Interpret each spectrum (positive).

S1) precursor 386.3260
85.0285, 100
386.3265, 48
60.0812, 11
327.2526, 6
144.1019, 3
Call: Fragments are those of a acylcarnitine. Mass fits CAR 15:0, C22H43NO4, as [M+H]+. Elutes at 4.5 min.
Peaks: 60.0812: C3H10N+; 85.0285: C4H5O2+; 327.2526: C19H35O4+ loss of C3H9N; 386.3265: precursor

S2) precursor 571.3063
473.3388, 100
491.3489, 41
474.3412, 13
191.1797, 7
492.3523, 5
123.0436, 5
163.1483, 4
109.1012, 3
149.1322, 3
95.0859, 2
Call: Ion C31H48NaO6S+, likely [M+Na]+ of C31H48O6S; structure open. Class: Prenol lipids. Estimated probability 0.96. Elutes at 4.5 min.
Ranked candidates for C31H48O6S [M+Na]+: halisulfate 1, CC(=CCc1cc(O)ccc1O)CCCC(C)C(CC1C(C)=CCC2C(C)(C)CCCC12C)OS(=O)(=O)O 0.19; other 0.81
Peaks: 123.0436: C7H7O2+; 191.1797: C14H23+; 473.3388: C31H46NaO2+ loss of H2O4S; 491.3489: C31H48NaO3+ loss of SO3

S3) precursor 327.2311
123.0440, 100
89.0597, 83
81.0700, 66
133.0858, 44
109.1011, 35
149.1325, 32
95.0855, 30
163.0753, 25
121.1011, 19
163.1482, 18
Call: The ion is C22H31O2+. Class: Prenol lipids. Estimated probability 1.00. Elutes at 4.5 min.
Peaks: 81.0700: C6H9+; 95.0855: C7H11+; 109.1011: C8H13+; 121.1011: C9H13+; 123.0440: C7H7O2+; 149.1325: C11H17+ loss of C11H14O2; 163.0753: C10H11O2+ loss of C12H20; 163.1482: C12H19+ loss of C10H12O2

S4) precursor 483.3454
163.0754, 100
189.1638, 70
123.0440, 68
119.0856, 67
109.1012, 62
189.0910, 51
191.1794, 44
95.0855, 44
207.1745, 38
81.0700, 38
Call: The ion is C31H47O4+. Estimated probability 0.91. Elutes at 4.5 min.
Peaks: 81.0700: C6H9+; 95.0855: C7H11+; 109.1012: C8H13+; 119.0856: C9H11+; 123.0440: C7H7O2+; 163.0754: C10H11O2+; 189.0910: C12H13O2+; 189.1638: C14H21+; 191.1794: C14H23+; 207.1745: C14H23O+

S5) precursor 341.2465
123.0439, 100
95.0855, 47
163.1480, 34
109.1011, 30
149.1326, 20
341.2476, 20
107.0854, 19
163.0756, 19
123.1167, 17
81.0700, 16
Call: The ion is C23H33O2+. Estimated probability 0.99. Elutes at 4.6 min.
Peaks: 81.0700: C6H9+; 95.0855: C7H11+; 107.0854: C8H11+; 109.1011: C8H13+; 123.0439: C7H7O2+; 123.1167: C9H15+; 149.1326: C11H17+ loss of C12H16O2; 163.0756: C10H11O2+ loss of C13H22; 163.1480: C12H19+ loss of C11H14O2; 341.2476: precursor

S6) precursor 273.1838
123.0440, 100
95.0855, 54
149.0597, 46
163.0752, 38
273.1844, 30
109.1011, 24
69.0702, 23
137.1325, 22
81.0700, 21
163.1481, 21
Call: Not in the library, but it fragments like bakuchiol (C=CC(C)(C=Cc1ccc(O)cc1)CCC=C(C)C) offset by +15.9949 = +O. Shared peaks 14, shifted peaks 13. So [M+H]+ of C18H24O2. Most simply an extra oxygen (hydroxylated or oxidized form), position undetermined. Treat the relationship as a lead only. Elutes at 4.6 min.
Peaks: 69.0702: C5H9+; 81.0700: C6H9+ loss of C12H16O2; 95.0855: C7H11+ loss of C11H14O2; 109.1011: C8H13+ loss of C10H12O2; 123.0440: C7H7O2+ loss of C11H18; 137.1325: C10H17+ loss of C8H8O2; 149.0597: C9H9O2+ loss of C9H16; 163.0752: C10H11O2+ loss of C8H14; 163.1481: C12H19+ loss of C6H6O2; 273.1844: precursor

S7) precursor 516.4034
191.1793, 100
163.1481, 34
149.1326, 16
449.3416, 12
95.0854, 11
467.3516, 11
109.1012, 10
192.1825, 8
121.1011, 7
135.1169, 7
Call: Ion C32H54NO4+, likely [M+NH4]+ of C32H50O4; structure open. Estimated probability 0.97. Elutes at 4.6 min.
Peaks: 95.0854: C7H11+; 109.1012: C8H13+; 121.1011: C9H13+; 135.1169: C10H15+; 149.1326: C11H17+; 163.1481: C12H19+; 191.1793: C14H23+; 449.3416: C31H45O2+ loss of CH9NO2; 467.3516: C31H47O3+ loss of CH7NO

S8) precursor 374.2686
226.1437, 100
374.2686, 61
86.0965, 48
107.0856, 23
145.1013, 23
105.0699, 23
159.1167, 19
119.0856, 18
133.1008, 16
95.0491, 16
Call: Ion C23H36NO3+, likely [M+H]+ of C23H35NO3; structure open. Estimated probability 0.85. Elutes at 4.6 min.
Peaks: 86.0965: C5H12N+; 95.0491: C6H7O+; 105.0699: C8H9+; 107.0856: C8H11+; 119.0856: C9H11+; 133.1008: C10H13+; 145.1013: C11H13+; 159.1167: C12H15+; 226.1437: C12H20NO3+ loss of C11H16; 374.2686: precursor

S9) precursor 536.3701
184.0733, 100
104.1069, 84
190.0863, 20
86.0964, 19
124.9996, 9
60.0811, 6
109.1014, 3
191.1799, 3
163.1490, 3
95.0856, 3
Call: Level 3: LPC 19:1 | C27H54NO7P | [M+H]+. Elutes at 4.6 min.
Peaks: 60.0811: C3H10N+; 86.0964: C5H12N+; 104.1069: C5H14NO+; 124.9996: C2H6O4P+; 184.0733: C5H15NO4P+; 190.0863: C11H12NO2+

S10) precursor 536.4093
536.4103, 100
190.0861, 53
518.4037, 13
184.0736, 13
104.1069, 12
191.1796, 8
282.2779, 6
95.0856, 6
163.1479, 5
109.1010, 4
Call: The ion is C35H54NO3+. Estimated probability 0.98. Elutes at 4.7 min.
Peaks: 95.0856: C7H11+; 104.1069: C5H14NO+; 109.1010: C8H13+; 163.1479: C12H19+; 190.0861: C11H12NO2+; 191.1796: C14H23+; 282.2779: C18H36NO+; 536.4103: precursor

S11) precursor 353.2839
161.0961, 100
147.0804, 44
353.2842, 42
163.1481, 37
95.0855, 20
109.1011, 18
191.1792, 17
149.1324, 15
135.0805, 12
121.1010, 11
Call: The ion is C25H37O+. Estimated probability 0.92. Elutes at 4.7 min.
Peaks: 95.0855: C7H11+; 109.1011: C8H13+; 121.1010: C9H13+; 135.0805: C9H11O+; 147.0804: C10H11O+; 149.1324: C11H17+; 161.0961: C11H13O+ loss of C14H24; 163.1481: C12H19+ loss of C13H18O; 191.1792: C14H23+ loss of C11H14O; 353.2842: precursor

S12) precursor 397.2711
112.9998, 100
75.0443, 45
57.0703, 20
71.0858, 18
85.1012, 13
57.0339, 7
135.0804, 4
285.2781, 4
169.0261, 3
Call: Ion C19H42O6P+, likely [M+H]+ of C19H41O6P; structure open. Class: Glycerophospholipids. Estimated probability 0.94. Elutes at 4.7 min.
Ranked candidates for C19H41O6P [M+H]+: CCCCCCCCCCCCCCCOCC(O)COP(=O)(O)OC (in silico) 0.13; other 0.87
Peaks: 57.0339: C3H5O+; 57.0703: C4H9+; 71.0858: C5H11+; 75.0443: C3H7O2+; 85.1012: C6H13+; 112.9998: CH6O4P+; 135.0804: C9H11O+; 285.2781: C18H37O2+ loss of CH5O4P

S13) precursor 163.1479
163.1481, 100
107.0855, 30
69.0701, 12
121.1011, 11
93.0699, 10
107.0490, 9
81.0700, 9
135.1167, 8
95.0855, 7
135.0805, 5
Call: The ion is C12H19+. Estimated probability 1.00. Elutes at 4.8 min.
Peaks: 69.0701: C5H9+ loss of C7H10; 81.0700: C6H9+ loss of C6H10; 93.0699: C7H9+ loss of C5H10; 95.0855: C7H11+ loss of C5H8; 107.0855: C8H11+ loss of C4H8; 121.1011: C9H13+ loss of C3H6; 135.1167: C10H15+ loss of C2H4; 163.1481: precursor

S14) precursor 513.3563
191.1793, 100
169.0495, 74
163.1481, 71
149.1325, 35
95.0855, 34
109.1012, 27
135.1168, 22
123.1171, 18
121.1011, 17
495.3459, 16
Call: The ion is C32H49O5+. Class: Prenol lipids. Estimated probability 0.97. Elutes at 4.8 min.
Peaks: 95.0855: C7H11+; 109.1012: C8H13+; 121.1011: C9H13+; 123.1171: C9H15+; 135.1168: C10H15+; 149.1325: C11H17+; 163.1481: C12H19+; 169.0495: C8H9O4+; 191.1793: C14H23+; 495.3459: C32H47O4+ loss of H2O

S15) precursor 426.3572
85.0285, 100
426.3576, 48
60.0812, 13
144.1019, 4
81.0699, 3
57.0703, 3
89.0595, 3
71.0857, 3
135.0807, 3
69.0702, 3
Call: The ion is C25H48NO4+. Class: Fatty Acyls. Estimated probability 1.00. Elutes at 4.8 min.
Peaks: 60.0812: C3H10N+; 85.0285: C4H5O2+; 144.1019: C7H14NO2+; 426.3576: precursor

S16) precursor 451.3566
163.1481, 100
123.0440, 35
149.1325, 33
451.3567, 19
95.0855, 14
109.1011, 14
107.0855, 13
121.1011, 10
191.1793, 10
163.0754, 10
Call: The ion is C31H47O2+. Class: Prenol lipids. Estimated probability 0.99. Elutes at 4.8 min.
Ranked candidates: CC(C)=CCCC(C)=CCCC(C)=CCCC(C)=CCCC(C)(O)CCc1cccc(O)c1O as [M+H-H2O]+ 0.05; coscinoquinol, (rel)-, CC(=CCc1cc(O)ccc1O)CCCC(C)=CCC1C(C)=CCC2C(C)(C)CCCC12C as [M+H]+ 0.05; CC(=CCc1cc(O)ccc1O)CCCC(C)C(O)CC1C(C)=CCC2C(C)(C)CCCC12C as [M+H-H2O]+ 0.05; CC(C)=CCCC(C)=CCCC(C)=CCCC(C)=CCCC1(C)CCc2cc(O)ccc2O1 as [M+H]+ 0.04; other 0.81
Peaks: 95.0855: C7H11+; 107.0855: C8H11+; 109.1011: C8H13+; 121.1011: C9H13+; 123.0440: C7H7O2+; 149.1325: C11H17+; 163.0754: C10H11O2+; 163.1481: C12H19+; 191.1793: C14H23+; 451.3567: precursor

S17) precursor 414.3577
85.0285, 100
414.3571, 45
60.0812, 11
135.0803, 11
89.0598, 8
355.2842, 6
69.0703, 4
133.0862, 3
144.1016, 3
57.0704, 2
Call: acylcarnitine; CAR 17:0; C24H47NO4; [M+H]+. Elutes at 4.8 min.
Peaks: 60.0812: C3H10N+; 85.0285: C4H5O2+; 135.0803: C9H11O+; 355.2842: C21H39O4+ loss of C3H9N; 414.3571: precursor

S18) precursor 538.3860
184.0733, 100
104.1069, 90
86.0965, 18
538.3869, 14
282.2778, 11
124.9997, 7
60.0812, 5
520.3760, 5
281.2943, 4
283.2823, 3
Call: Fragments are those of a lysophosphatidylcholine. Mass fits LPC 19:0, C27H56NO7P, as [M+H]+. The spectrum gives chain length, not branching or attachment site. Elutes at 4.9 min.
Peaks: 60.0812: C3H10N+; 86.0965: C5H12N+; 104.1069: C5H14NO+; 124.9997: C2H6O4P+; 184.0733: C5H15NO4P+; 282.2778: C18H36NO+; 520.3760: C27H55NO6P+ loss of H2O; 538.3869: precursor

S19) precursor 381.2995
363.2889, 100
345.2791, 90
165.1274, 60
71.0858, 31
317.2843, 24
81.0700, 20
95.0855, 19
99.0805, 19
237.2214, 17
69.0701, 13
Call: The ion is C23H41O4+. Estimated probability 0.99. Elutes at 5.0 min.
Peaks: 69.0701: C5H9+; 71.0858: C5H11+; 81.0700: C6H9+; 95.0855: C7H11+; 99.0805: C6H11O+; 165.1274: C11H17O+; 237.2214: C16H29O+ loss of C7H12O3; 317.2843: C22H37O+ loss of CH2O2 + H2O; 345.2791: C23H37O2+ loss of 2 H2O; 363.2889: C23H39O3+ loss of H2O

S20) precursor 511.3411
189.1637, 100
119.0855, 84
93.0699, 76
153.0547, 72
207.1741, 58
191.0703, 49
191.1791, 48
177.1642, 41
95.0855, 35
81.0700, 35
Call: Ion formula probably C32H47O5+. Estimated probability 0.75. Elutes at 5.1 min.
Peaks: 81.0700: C6H9+; 93.0699: C7H9+; 95.0855: C7H11+; 119.0855: C9H11+; 153.0547: C8H9O3+; 177.1642: C13H21+; 189.1637: C14H21+; 191.0703: C11H11O3+; 191.1791: C14H23+; 207.1741: C14H23O+

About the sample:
Source given for the study: environmental samples
Mass spectrometer: Q Exactive
Preparation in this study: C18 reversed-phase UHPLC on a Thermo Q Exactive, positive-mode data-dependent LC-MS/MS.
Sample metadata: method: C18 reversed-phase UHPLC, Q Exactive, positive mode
Data set: EMP 500 Metabolomics
Repository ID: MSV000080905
